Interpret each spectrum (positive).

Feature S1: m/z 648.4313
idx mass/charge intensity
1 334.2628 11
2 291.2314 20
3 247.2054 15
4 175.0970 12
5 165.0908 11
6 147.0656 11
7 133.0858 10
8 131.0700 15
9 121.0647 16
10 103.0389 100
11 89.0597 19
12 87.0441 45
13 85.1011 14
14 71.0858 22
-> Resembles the [M+NH4]+ spectrum of Nonoxynol-9 (CCCCCCCCCc1ccc(OCCOCCOCCOCCOCCOCCOCCOCCOCCO)cc1, m/z 634.4525); the precursor differs by +O -H2. Ion C33H62NO11+, neutral C33H58O11. Treat the relationship as a lead only. RT 500 s.
Fragment ions: 291.2314: C19H31O2+ | 247.2054: C17H27O+ | 175.0970: C8H15O4+ | 165.0908: C10H13O2+ | 147.0656: C6H11O4+ | 131.0700: C6H11O3+ | 121.0647: C8H9O+ | 103.0389: C4H7O3+ | 89.0597: C4H9O2+ | 87.0441: C4H7O2+ | 85.1011: C6H13+ | 71.0858: C5H11+

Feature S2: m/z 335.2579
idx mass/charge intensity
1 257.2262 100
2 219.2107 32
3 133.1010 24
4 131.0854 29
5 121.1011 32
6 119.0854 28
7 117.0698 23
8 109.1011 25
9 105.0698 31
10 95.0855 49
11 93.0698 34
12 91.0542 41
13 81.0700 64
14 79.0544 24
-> Ion formula C21H35O3+; adduct and structure open. Confidence 1.00. RT 501 s.
Fragment ions: 257.2262: C19H29+ | 219.2107: C16H27+ | 131.0854: C10H11+ | 119.0854: C9H11+ | 117.0698: C9H9+ | 109.1011: C8H13+ | 105.0698: C8H9+ | 95.0855: C7H11+ | 93.0698: C7H9+ | 91.0542: C7H7+ | 81.0700: C6H9+ | 79.0544: C6H7+

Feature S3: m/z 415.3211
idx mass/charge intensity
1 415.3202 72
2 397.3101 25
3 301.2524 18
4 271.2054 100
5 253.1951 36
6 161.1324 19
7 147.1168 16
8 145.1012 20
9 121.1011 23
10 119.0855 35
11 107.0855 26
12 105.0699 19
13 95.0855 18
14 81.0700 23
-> C27H43O3+; most likely C27H42O3 as [M+H]+. No structure assigned. Class: Steroids and steroid derivatives. Confidence 0.77. RT 501 s.
Fragment ions: 415.3202: C27H43O3+ (precursor) | 397.3101: C27H41O2+ | 301.2524: C21H33O+ | 271.2054: C19H27O+ | 253.1951: C19H25+ | 161.1324: C12H17+ | 147.1168: C11H15+ | 145.1012: C11H13+ | 119.0855: C9H11+ | 107.0855: C8H11+ | 105.0699: C8H9+ | 95.0855: C7H11+ | 81.0700: C6H9+
Chance of each structure for C27H42O3 [M+H]+: Pseudodiosgenin, CC1=C(CCC(C)CO)OC2CC3C4CC=C5CC(O)CCC5(C)C4CCC3(C)C12, p=0.14 | diosgenin, CC1CCC2(OC1)OC1CC3C4CC=C5CC(O)CCC5(C)C4CCC3(C)C1C2C, p=0.14 | CC(C)CCCC1C(=O)OCC23CCC4C(CC=C5CC(O)CCC54C)C2CCC13, p=0.14 | CC1CCC2(OC1)OC1CC3C4CC=C5CC(O)CCC5(C)C4CCC3C1(C)C2C, p=0.04 | none of these, p=0.54

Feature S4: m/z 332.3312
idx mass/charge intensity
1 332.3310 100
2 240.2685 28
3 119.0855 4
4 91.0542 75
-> [M]+ of C23H42N: Benzyl-dimethyl-tetradecylammonium, CCCCCCCCCCCCCC[N+](C)(C)Cc1ccccc1, or an isomer much like it. Class: Benzene and substituted derivatives. Confidence 0.99. RT 502 s.
Fragment ions: 332.3310: C23H42N+ (precursor) | 240.2685: C16H34N+ | 119.0855: C9H11+ | 91.0542: C7H7+
Chance of each structure for C23H42N [M]+: Benzyl-dimethyl-tetradecylammonium, CCCCCCCCCCCCCC[N+](C)(C)Cc1ccccc1, p=0.99 | none of these, p=0.01

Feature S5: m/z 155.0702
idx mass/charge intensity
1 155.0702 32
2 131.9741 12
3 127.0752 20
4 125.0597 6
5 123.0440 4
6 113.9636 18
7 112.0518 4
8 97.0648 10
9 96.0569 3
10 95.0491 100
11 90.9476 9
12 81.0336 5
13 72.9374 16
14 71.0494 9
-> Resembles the [M+H]+ spectrum of 3,4-Dimethoxy-5-hydroxybenzaldehyde (COc1cc(C=O)cc(O)c1OC, m/z 183.0652); the precursor differs by -CO. Formula C8H10O3, [M+H]+. Treat the relationship as a lead only. RT 503 s.
Fragment ions: 155.0702: C8H11O3+ (precursor) | 127.0752: C7H11O2+ | 123.0440: C7H7O2+ | 95.0491: C6H7O+

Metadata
Listed for the study as a whole: Homo sapiens, Solanum lycopersicum
MS platform: Q Exactive
Sample: group: mixture percent fecal 1_fecal 2_tomato_serum: 100_0_0_0; method: C18 chromatography, positive mode, Q Exactive; extract: 70/30 methanol/water, SPE; material: human fecal extract
Data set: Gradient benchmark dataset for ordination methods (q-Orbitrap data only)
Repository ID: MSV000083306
